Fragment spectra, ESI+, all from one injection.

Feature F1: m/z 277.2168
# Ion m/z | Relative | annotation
79.055 | 25 | C6H7+ (C12H22O2 lost)
81.034 | 22 | C5H5O+ (C13H24O lost)
81.070 | 35 | C6H9+ (C12H20O2 lost)
83.049 | 8 | C5H7O+ (C13H22O lost)
83.086 | 7 | C6H11+ (C12H18O2 lost)
91.054 | 15 | C7H7+ (C11H22O2 lost)
93.070 | 49 | C7H9+ (C11H20O2 lost)
95.049 | 31 | C6H7O+ (C12H22O lost)
95.086 | 24 | C7H11+ (C11H18O2 lost)
99.080 | 5 | C6H11O+ (C12H18O lost)
105.070 | 19 | C8H9+ (C10H20O2 lost)
107.086 | 31 | C8H11+ (C10H18O2 lost)
109.065 | 10 | C7H9O+ (C11H20O lost)
109.102 | 17 | C8H13+ (C10H16O2 lost)
119.086 | 17 | C9H11+ (C9H18O2 lost)
121.101 | 22 | 
123.081 | 6 | 
123.117 | 6 | C9H15+ (C9H14O2 lost)
125.096 | 11 | 
131.086 | 7 | C10H11+ (C8H18O2 lost)
133.101 | 23 | 
135.117 | 16 | C10H15+ (C8H14O2 lost)
145.101 | 6 | 
147.117 | 20 | 
149.096 | 5 | 
149.133 | 10 | C11H17+ (C7H12O2 lost)
151.112 | 31 | C10H15O+ (C8H14O lost)
161.133 | 14 | C12H17+ (C6H12O2 lost)
165.128 | 17 | C11H17O+ (C7H12O lost)
171.117 | 6 | 
179.143 | 7 | C12H19O+ (C6H10O lost)
207.138 | 6 | C13H19O2+ (C5H10 lost)
231.211 | 13 | C17H27+ (CH2O2 lost)
241.195 | 6 | C18H25+ (2 H2O lost)
259.206 | 10 | C18H27O+ (H2O lost)
277.217 | 100 | C18H29O2+ (precursor)
The ion is C18H29O2+. tR 436 s.

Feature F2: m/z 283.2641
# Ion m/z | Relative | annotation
79.055 | 19 | C6H7+
81.070 | 81 | C6H9+
83.086 | 100 | C6H11+
85.065 | 10 | C5H9O+ (C13H26O lost)
85.101 | 26 | C6H13+ (C12H22O2 lost)
93.070 | 67 | C7H9+ (C11H26O2 lost)
95.086 | 86 | C7H11+ (C11H24O2 lost)
97.065 | 46 | C6H9O+ (C12H26O lost)
97.101 | 81 | C7H13+ (C11H22O2 lost)
101.060 | 12 | C5H9O2+ (C13H26 lost)
107.086 | 58 | C8H11+ (C10H24O2 lost)
109.101 | 58 | C8H13+ (C10H22O2 lost)
111.044 | 13 | 
111.081 | 35 | C7H11O+ (C11H24O lost)
111.117 | 28 | C8H15+ (C10H20O2 lost)
113.096 | 7 | C7H13O+ (C11H22O lost)
115.076 | 7 | C6H11O2+ (C12H24 lost)
121.101 | 88 | 
123.117 | 30 | C9H15+ (C9H20O2 lost)
125.096 | 20 | 
125.133 | 11 | C9H17+ (C9H18O2 lost)
131.085 | 7 | 
135.117 | 88 | C10H15+ (C8H20O2 lost)
137.133 | 16 | C10H17+ (C8H18O2 lost)
139.112 | 19 | C9H15O+ (C9H20O lost)
149.133 | 59 | C11H17+ (C7H18O2 lost)
153.127 | 13 | C10H17O+ (C8H18O lost)
163.148 | 41 | 
167.144 | 8 | C11H19O+ (C7H16O lost)
177.164 | 20 | 
219.211 | 63 | C16H27+ (C2H8O2 lost)
237.222 | 55 | C16H29O+ (C2H6O lost)
247.242 | 17 | C18H31+ (2 H2O lost)
265.144 | 8 | 
265.254 | 10 | C18H33O+ (H2O lost)
283.264 | 16 | C18H35O2+ (precursor)
The ion is C18H35O2+. tR 424 s.

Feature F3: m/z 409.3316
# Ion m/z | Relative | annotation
79.055 | 4 | C6H7+
81.070 | 20 | C6H9+
83.086 | 9 | C6H11+
85.102 | 11 | C6H13+
91.054 | 10 | C7H7+
93.070 | 38 | C7H9+
95.049 | 8 | C6H7O+
95.086 | 17 | C7H11+
107.086 | 16 | C8H11+
109.065 | 26 | C7H9O+
109.101 | 11 | C8H13+
111.081 | 66 | C7H11O+
123.080 | 5 | 
123.117 | 6 | C9H15+
125.096 | 14 | 
135.081 | 8 | 
135.117 | 3 | 
153.091 | 100 | C9H13O2+
409.334 | 27 | C25H45O4+ (precursor)
The ion is C25H45O4+. tR 482 s.

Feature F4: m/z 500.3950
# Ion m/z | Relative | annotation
79.055 | 16 | C6H7+
81.070 | 100 | C6H9+
83.049 | 30 | C5H7O+
83.086 | 11 | C6H11+
93.070 | 19 | C7H9+
95.049 | 13 | C6H7O+
95.086 | 25 | C7H11+
97.065 | 13 | C6H9O+
97.101 | 9 | C7H13+
99.044 | 17 | C5H7O2+
101.060 | 44 | C5H9O2+
105.070 | 12 | C8H9+
107.086 | 14 | C8H11+
109.065 | 9 | C7H9O+
109.101 | 25 | C8H13+
111.081 | 9 | C7H11O+
119.086 | 13 | C9H11+
121.101 | 20 | 
123.080 | 8 | 
127.076 | 15 | C7H11O2+
129.055 | 21 | C6H9O3+
131.086 | 16 | C10H11+
135.117 | 9 | C10H15+
145.102 | 19 | 
149.096 | 31 | 
151.112 | 7 | C10H15O+
163.112 | 33 | C11H15O+
167.107 | 30 | C10H15O2+
173.096 | 11 | C12H13O+
179.107 | 15 | C11H15O2+
191.107 | 52 | C12H15O2+
209.118 | 87 | C12H17O3+
227.128 | 13 | C12H19O4+
229.143 | 7 | C12H21O4+
325.274 | 12 | C20H37O3+ (C8H17NO3 lost)
465.359 | 18 | C28H49O5+ (H2O + NH3 lost)
Ion C28H54NO6+, likely [M+NH4]+ of C28H50O6; structure open. tR 472 s.

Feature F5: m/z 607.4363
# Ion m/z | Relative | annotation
81.070 | 15 | C6H9+
83.086 | 8 | C6H11+
93.070 | 12 | C7H9+
95.086 | 19 | C7H11+
105.070 | 15 | C8H9+
107.086 | 18 | C8H11+
109.102 | 19 | C8H13+
119.086 | 15 | C9H11+
121.065 | 7 | C8H9O+
121.101 | 18 | 
123.117 | 6 | C9H15+
131.086 | 6 | C10H11+
133.101 | 11 | 
135.081 | 11 | 
137.133 | 6 | C10H17+
145.101 | 9 | 
147.117 | 10 | 
149.097 | 5 | 
157.102 | 6 | C12H13+
159.117 | 7 | C12H15+
161.133 | 7 | C12H17+
171.118 | 6 | C13H15+
173.097 | 7 | C12H13O+
173.133 | 6 | C13H17+
175.112 | 5 | C12H15O+
175.149 | 5 | C13H19+
185.134 | 6 | C14H17+
189.165 | 7 | C14H21+
197.133 | 5 | C15H17+
203.180 | 9 | C15H23+
215.144 | 6 | C15H19O+
229.159 | 9 | C16H21O+
241.159 | 8 | C17H21O+
435.328 | 6 | C30H43O2+ (C9H16O3 lost)
589.426 | 21 | C39H57O4+ (H2O lost)
607.436 | 100 | C39H59O5+ (precursor)
Ion formula probably C39H59O5+. tR 440 s.

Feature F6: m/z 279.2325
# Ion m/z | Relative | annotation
79.055 | 7 | C6H7+
81.070 | 99 | C6H9+ (C12H22O2 lost)
83.086 | 6 | C6H11+ (C12H20O2 lost)
91.054 | 3 | C7H7+ (C11H24O2 lost)
93.070 | 12 | C7H9+ (C11H22O2 lost)
95.086 | 100 | C7H11+ (C11H20O2 lost)
97.101 | 3 | C7H13+ (C11H18O2 lost)
105.070 | 4 | C8H9+ (C10H22O2 lost)
107.086 | 11 | C8H11+ (C10H20O2 lost)
109.101 | 36 | C8H13+ (C10H18O2 lost)
119.086 | 5 | C9H11+ (C9H20O2 lost)
121.101 | 11 | 
123.117 | 19 | C9H15+ (C9H16O2 lost)
131.086 | 9 | C10H11+ (C8H20O2 lost)
133.101 | 5 | 
135.117 | 10 | C10H15+ (C8H16O2 lost)
137.133 | 13 | C10H17+ (C8H14O2 lost)
145.102 | 6 | 
147.117 | 5 | 
149.097 | 4 | 
149.133 | 8 | C11H17+ (C7H14O2 lost)
151.148 | 5 | C11H19+ (C7H12O2 lost)
159.117 | 7 | 
161.133 | 4 | C12H17+ (C6H14O2 lost)
163.112 | 4 | C11H15O+ (C7H16O lost)
163.148 | 4 | C12H19+ (C6H12O2 lost)
173.133 | 12 | 
177.128 | 3 | C12H17O+ (C6H14O lost)
187.148 | 5 | 
195.138 | 4 | C12H19O2+ (C6H12 lost)
209.154 | 5 | C13H21O2+ (C5H10 lost)
223.169 | 4 | C14H23O2+ (C4H8 lost)
243.211 | 4 | C18H27+ (2 H2O lost)
261.222 | 5 | C18H29O+ (H2O lost)
279.233 | 30 | C18H31O2+ (precursor)
C18H30O2, seen as [M+H]+: FA 18:3. Class: fatty acid. tR 428 s.

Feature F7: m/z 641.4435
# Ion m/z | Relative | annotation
79.055 | 24 | C6H7+
81.070 | 88 | C6H9+
83.086 | 25 | C6H11+
93.070 | 35 | C7H9+
95.086 | 100 | C7H11+
97.101 | 20 | C7H13+
105.070 | 27 | C8H9+
107.086 | 56 | C8H11+
109.065 | 20 | C7H9O+
109.101 | 88 | C8H13+
119.086 | 21 | C9H11+
121.101 | 43 | 
123.117 | 27 | C9H15+
125.096 | 25 | 
131.085 | 22 | C10H11+
133.101 | 32 | 
135.081 | 19 | 
135.117 | 21 | C10H15+
137.133 | 33 | C10H17+
145.101 | 22 | 
147.117 | 22 | 
149.097 | 21 | 
155.144 | 23 | C10H19O+
157.101 | 21 | C12H13+
159.117 | 29 | C12H15+
171.118 | 22 | C13H15+
173.096 | 18 | C12H13O+
173.133 | 19 | C13H17+
185.133 | 18 | C14H17+
215.143 | 18 | C15H19O+
267.175 | 30 | C19H23O+
271.170 | 41 | C18H23O2+
435.326 | 48 | C30H43O2+
453.337 | 51 | C30H45O3+ (C9H16O4 lost)
455.281 | 63 | C28H39O5+ (C11H22O2 lost)
623.431 | 78 | C39H59O6+ (H2O lost)
The ion is C39H61O7+. tR 421 s.

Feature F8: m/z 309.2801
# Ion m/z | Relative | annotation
79.055 | 17 | C6H7+
81.070 | 100 | C6H9+
83.086 | 64 | C6H11+
85.101 | 9 | C6H13+
91.054 | 23 | C7H7+
93.070 | 34 | C7H9+
95.086 | 99 | C7H11+
97.065 | 17 | C6H9O+
97.101 | 59 | C7H13+
99.081 | 9 | C6H11O+
105.070 | 30 | C8H9+
107.086 | 36 | C8H11+
109.065 | 12 | C7H9O+
109.101 | 67 | C8H13+
111.081 | 14 | C7H11O+ (C13H26O lost)
111.117 | 16 | C8H15+ (C12H22O2 lost)
119.086 | 44 | C9H11+ (C11H26O2 lost)
121.101 | 37 | 
123.081 | 16 | 
123.117 | 34 | C9H15+ (C11H22O2 lost)
133.101 | 51 | 
135.117 | 33 | C10H15+ (C10H22O2 lost)
137.096 | 19 | C9H13O+ (C11H24O lost)
137.133 | 14 | C10H17+ (C10H20O2 lost)
147.117 | 37 | 
149.133 | 32 | C11H17+ (C9H20O2 lost)
151.112 | 10 | C10H15O+ (C10H22O lost)
161.133 | 33 | C12H17+ (C8H20O2 lost)
163.148 | 18 | C12H19+ (C8H18O2 lost)
165.164 | 9 | C12H21+ (C8H16O2 lost)
175.148 | 24 | 
179.180 | 11 | C13H23+ (C7H14O2 lost)
189.164 | 14 | 
193.123 | 9 | 
245.227 | 77 | C18H29+ (C2H8O2 lost)
263.237 | 60 | C18H31O+ (C2H6O lost)
The ion is C20H37O2+. Likely class: Fatty Acyls. tR 434 s.

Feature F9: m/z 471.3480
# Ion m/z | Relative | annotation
81.070 | 17 | C6H9+
83.086 | 5 | C6H11+
93.070 | 13 | C7H9+
95.086 | 28 | C7H11+
97.065 | 7 | C6H9O+
105.070 | 10 | C8H9+
107.086 | 17 | C8H11+
109.101 | 20 | C8H13+
119.086 | 16 | C9H11+
121.101 | 22 | 
123.117 | 9 | C9H15+
133.101 | 23 | 
135.117 | 22 | C10H15+
137.133 | 6 | C10H17+
145.102 | 6 | 
147.117 | 52 | 
149.060 | 7 | C9H9O2+
149.133 | 12 | C11H17+
159.117 | 10 | C12H15+
161.133 | 100 | C12H17+
163.148 | 8 | C12H19+
173.133 | 6 | C13H17+
175.149 | 7 | C13H19+
187.149 | 4 | C14H19+
189.164 | 17 | C14H21+
191.180 | 63 | C14H23+
201.165 | 5 | C15H21+
203.180 | 16 | C15H23+
215.180 | 4 | 
217.195 | 8 | C16H25+
221.155 | 7 | C14H21O2+
331.227 | 9 | C21H31O3+ (C9H16O lost)
351.306 | 10 | C26H39+ (C4H8O4 lost)
411.327 | 12 | C28H43O2+ (C2H4O2 lost)
453.332 | 7 | 
471.348 | 77 | C30H47O4+ (precursor)
The ion is C30H47O4+. tR 435 s.

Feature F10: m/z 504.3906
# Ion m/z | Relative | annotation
81.070 | 10 | C6H9+
83.086 | 54 | C6H11+
85.101 | 9 | C6H13+
93.070 | 4 | C7H9+
95.086 | 17 | C7H11+
97.101 | 6 | C7H13+
109.101 | 10 | C8H13+
111.081 | 29 | C7H11O+
123.117 | 5 | C9H15+
129.091 | 8 | C7H13O2+
139.076 | 7 | C8H11O2+
157.086 | 25 | C8H13O3+
175.097 | 45 | C8H15O4+
213.113 | 88 | C11H17O4+
231.123 | 30 | C11H19O5+
239.237 | 5 | C16H31O+
313.274 | 46 | C19H37O3+ (C8H17NO4 lost)
469.353 | 100 | C27H49O6+ (H2O + NH3 lost)
Ion C27H54NO7+, likely [M+NH4]+ of C27H50O7; structure open. Likely class: Glycerolipids. tR 457 s.

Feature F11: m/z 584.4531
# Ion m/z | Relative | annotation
81.070 | 47 | C6H9+
83.086 | 20 | C6H11+
93.070 | 47 | C7H9+
95.049 | 30 | C6H7O+
95.086 | 48 | C7H11+
97.065 | 20 | C6H9O+
99.044 | 24 | C5H7O2+
101.060 | 21 | C5H9O2+
105.070 | 28 | C8H9+
107.086 | 39 | C8H11+
109.065 | 22 | C7H9O+
109.101 | 35 | C8H13+
111.081 | 54 | C7H11O+
119.086 | 27 | C9H11+
121.101 | 28 | 
123.081 | 23 | 
125.060 | 24 | C7H9O2+
125.096 | 19 | 
135.081 | 28 | 
145.101 | 25 | 
147.117 | 33 | 
149.096 | 40 | 
153.091 | 100 | C9H13O2+
157.102 | 19 | C12H13+
161.096 | 18 | C11H13O+
163.112 | 23 | C11H15O+
165.091 | 31 | C10H13O2+
167.107 | 24 | C10H15O2+
175.112 | 20 | C12H15O+
183.103 | 61 | C10H15O3+
193.123 | 24 | C12H17O2+
257.154 | 22 | C17H21O2+
275.165 | 33 | C17H23O3+
293.177 | 27 | C20H23NO+•
409.332 | 72 | C25H45O4+ (C8H17NO3 lost)
549.412 | 18 | 
The ion is C33H62NO7+. tR 478 s.

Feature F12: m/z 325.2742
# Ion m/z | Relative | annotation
79.055 | 31 | C6H7+
81.070 | 90 | C6H9+
83.049 | 17 | C5H7O+
83.086 | 52 | C6H11+
85.065 | 12 | C5H9O+
91.054 | 14 | C7H7+
93.070 | 52 | C7H9+
95.086 | 87 | C7H11+
97.065 | 23 | C6H9O+
97.101 | 37 | C7H13+
105.070 | 19 | C8H9+
107.086 | 49 | C8H11+
109.065 | 11 | C7H9O+
109.101 | 44 | C8H13+
111.117 | 11 | C8H15+
119.086 | 15 | C9H11+
121.101 | 56 | 
123.081 | 14 | 
123.117 | 25 | C9H15+
127.112 | 15 | C8H15O+ (C12H22O2 lost)
131.086 | 17 | 
133.101 | 13 | 
135.117 | 31 | C10H15+ (C10H22O3 lost)
145.102 | 19 | 
147.117 | 24 | 
149.096 | 13 | 
149.133 | 33 | C11H17+ (C9H20O3 lost)
159.117 | 12 | 
167.107 | 12 | C10H15O2+ (C10H22O lost)
167.143 | 54 | C11H19O+ (C9H18O2 lost)
173.133 | 19 | 
271.243 | 14 | 
279.269 | 30 | 
289.253 | 27 | C20H33O+ (2 H2O lost)
307.264 | 100 | C20H35O2+ (H2O lost)
325.276 | 12 | C20H37O3+ (precursor)
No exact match. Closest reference: FA 20:2 ([M+H]+ 309.2788), shifted by +15.9949 (+O). 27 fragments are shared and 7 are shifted. Ion C20H37O3+, neutral C20H36O3. Suggests an extra oxygen (hydroxylated or oxidized form). The scaffold is a hypothesis. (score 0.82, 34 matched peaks). tR 419 s.

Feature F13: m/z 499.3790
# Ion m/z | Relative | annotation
79.055 | 8 | 
81.070 | 33 | C6H9+
83.086 | 9 | C6H11+
91.055 | 6 | 
93.070 | 20 | C7H9+
95.049 | 8 | 
95.086 | 32 | C7H11+
97.065 | 8 | 
97.101 | 11 | C7H13+
105.070 | 25 | C8H9+
107.086 | 20 | C8H11+
109.065 | 9 | 
109.101 | 26 | C8H13+
111.081 | 9 | 
119.086 | 19 | C9H11+
121.101 | 25 | 
123.117 | 8 | C9H15+
133.101 | 22 | 
135.117 | 19 | C10H15+
147.117 | 16 | 
149.133 | 19 | C11H17+
159.117 | 9 | C12H15+
161.132 | 18 | C12H17+
163.149 | 12 | C12H19+
173.133 | 8 | 
175.148 | 62 | C13H19+
187.148 | 10 | 
189.164 | 100 | C14H21+
191.180 | 59 | C14H23+
203.179 | 20 | 
207.100 | 7 | 
217.196 | 8 | C16H25+
249.186 | 10 | C16H25O2+
379.338 | 11 | 
439.358 | 13 | C30H47O2+ (C2H4O2 lost)
499.382 | 80 | C32H51O4+ (precursor)
C32H50O4, [M+H]+: Ursolic acid 3-acetate or an isomer (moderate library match). CC(=O)OC1CCC2(C)C(CCC3(C)C2CC=C2C4C(C)C(C)CCC4(C(=O)O)CCC23C)C1(C)C The spectrum does not separate it from Oleanolic acid 3-acetate (CC(=O)OC1CCC2(C)C(CCC3(C)C2CC=C2C4CC(C)(C)CCC4(C(=O)O)CCC23C)C1(C)C). Compound class: Lipids and lipid-like molecules / Prenol lipids. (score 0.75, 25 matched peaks). tR 452 s.

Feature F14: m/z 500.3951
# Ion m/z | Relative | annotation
81.070 | 19 | C6H9+
93.070 | 5 | C7H9+
95.086 | 6 | C7H11+
97.065 | 3 | 
99.044 | 4 | 
101.024 | 4 | C4H5O3+
101.060 | 12 | C5H9O2+
107.086 | 7 | C8H11+
109.101 | 11 | C8H13+
111.081 | 3 | 
121.101 | 8 | 
125.060 | 10 | C7H9O2+
129.055 | 4 | C6H9O3+
131.086 | 6 | C10H11+
135.117 | 3 | 
145.101 | 6 | 
149.096 | 23 | 
163.112 | 16 | C11H15O+
167.107 | 19 | C10H15O2+
173.096 | 4 | 
181.123 | 4 | 
191.107 | 20 | C12H15O2+
197.117 | 3 | 
209.118 | 83 | C12H17O3+
465.358 | 100 | C28H49O5+ (H2O + NH3 lost)
Ion C28H54NO6+, likely [M+NH4]+ of C28H50O6; structure open. tR 484 s.

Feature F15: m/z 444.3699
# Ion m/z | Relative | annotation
81.070 | 20 | C6H9+
83.049 | 13 | C5H7O+
83.086 | 16 | C6H11+
85.065 | 8 | C5H9O+
93.070 | 37 | C7H9+
95.049 | 7 | C6H7O+
95.086 | 24 | C7H11+
97.065 | 43 | C6H9O+
97.101 | 12 | C7H13+
105.070 | 7 | C8H9+
107.086 | 10 | C8H11+
109.065 | 15 | C7H9O+
109.102 | 15 | C8H13+
111.081 | 60 | C7H11O+
111.117 | 10 | C8H15+
113.060 | 14 | C6H9O2+
121.102 | 7 | 
123.081 | 7 | 
125.060 | 27 | C7H9O2+
125.097 | 12 | 
131.915 | 5 | 
135.081 | 6 | 
143.071 | 13 | C7H11O3+
153.091 | 100 | C9H13O2+
344.843 | 6 | 
354.427 | 6 | 
406.693 | 6 | 
409.333 | 64 | C25H45O4+ (H2O + NH3 lost)
427.341 | 11 | C25H47O5+ (NH3 lost)
Ion formula probably C25H50NO5+. tR 482 s.

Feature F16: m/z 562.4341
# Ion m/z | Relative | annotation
81.070 | 28 | C6H9+
83.086 | 10 | C6H11+
85.101 | 12 | C6H13+
91.054 | 23 | C7H7+
93.070 | 17 | C7H9+
95.049 | 9 | C6H7O+
95.086 | 32 | C7H11+
97.101 | 9 | C7H13+
105.070 | 13 | C8H9+
107.086 | 28 | C8H11+
109.101 | 48 | C8H13+
119.086 | 11 | C9H11+
121.101 | 8 | 
123.117 | 10 | C9H15+
133.101 | 100 | 
135.117 | 10 | C10H15+
143.086 | 8 | C11H11+
151.112 | 58 | C10H15O+
159.117 | 10 | C12H15+
161.096 | 32 | C11H13O+
169.123 | 8 | C10H17O2+
173.117 | 8 | C9H17O3+
175.148 | 10 | C13H19+
179.107 | 33 | C11H15O2+
187.148 | 60 | C14H19+
197.117 | 8 | C11H17O3+
201.164 | 11 | C15H21+
215.128 | 32 | C11H19O4+
227.165 | 8 | C13H23O3+
253.144 | 31 | C14H21O4+
271.155 | 51 | C14H23O5+
289.164 | 22 | C14H25O6+
313.274 | 82 | C19H37O3+
449.342 | 11 | 
509.383 | 17 | C30H53O6+ (2 H2O + NH3 lost)
527.395 | 85 | C30H55O7+ (H2O + NH3 lost)
Ion C30H60NO8+, likely [M+NH4]+ of C30H56O8; structure open. tR 451 s.

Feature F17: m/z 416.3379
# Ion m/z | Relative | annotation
79.055 | 4 | C6H7+
81.070 | 15 | C6H9+
83.086 | 10 | C6H11+
85.101 | 12 | C6H13+
95.086 | 22 | C7H11+
97.065 | 75 | C6H9O+
97.101 | 6 | C7H13+
109.101 | 13 | C8H13+
113.060 | 4 | 
115.076 | 9 | C6H11O2+
123.117 | 7 | C9H15+
125.060 | 100 | C7H9O2+
137.133 | 3 | 
143.071 | 71 | C7H11O3+
239.237 | 18 | C16H31O+ (C7H15NO4 lost)
381.301 | 12 | C23H41O4+ (H2O + NH3 lost)
399.311 | 11 | C23H43O5+ (NH3 lost)
The ion is C23H46NO5+. Likely class: Fatty Acyls. tR 461 s.

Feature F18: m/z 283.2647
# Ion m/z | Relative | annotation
79.055 | 19 | C6H7+
81.070 | 71 | C6H9+
83.049 | 9 | 
83.086 | 89 | C6H11+
85.101 | 18 | C6H13+ (C12H22O2 lost)
93.070 | 44 | C7H9+ (C11H26O2 lost)
95.086 | 69 | C7H11+ (C11H24O2 lost)
97.065 | 34 | C6H9O+ (C12H26O lost)
97.101 | 81 | C7H13+ (C11H22O2 lost)
99.080 | 5 | C6H11O+ (C12H24O lost)
101.060 | 7 | 
107.086 | 53 | C8H11+ (C10H24O2 lost)
109.101 | 45 | C8H13+ (C10H22O2 lost)
111.081 | 27 | C7H11O+ (C11H24O lost)
111.117 | 28 | C8H15+ (C10H20O2 lost)
115.076 | 4 | 
121.101 | 83 | 
123.117 | 31 | C9H15+ (C9H20O2 lost)
125.096 | 15 | 
125.133 | 8 | 
129.091 | 4 | 
135.117 | 100 | C10H15+ (C8H20O2 lost)
137.133 | 14 | C10H17+ (C8H18O2 lost)
139.112 | 12 | C9H15O+ (C9H20O lost)
141.128 | 4 | C9H17O+ (C9H18O lost)
149.133 | 57 | C11H17+ (C7H18O2 lost)
151.149 | 5 | C11H19+ (C7H16O2 lost)
153.128 | 7 | 
157.123 | 4 | 
163.148 | 30 | 
167.143 | 7 | C11H19O+ (C7H16O lost)
177.164 | 7 | 
181.159 | 6 | 
219.211 | 86 | C16H27+ (C2H8O2 lost)
237.222 | 61 | 
283.265 | 23 | C18H35O2+ (precursor)
[M+H]+ of C18H34O2. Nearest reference: FA 18:1; the fit is partial. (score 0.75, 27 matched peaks). tR 418 s.

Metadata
Acquired on: Q Exactive
Study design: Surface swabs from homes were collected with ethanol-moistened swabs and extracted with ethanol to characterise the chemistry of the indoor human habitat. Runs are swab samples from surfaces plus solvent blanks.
Sample metadata: run type: blank
Title: Homechem LCMS data
Keywords: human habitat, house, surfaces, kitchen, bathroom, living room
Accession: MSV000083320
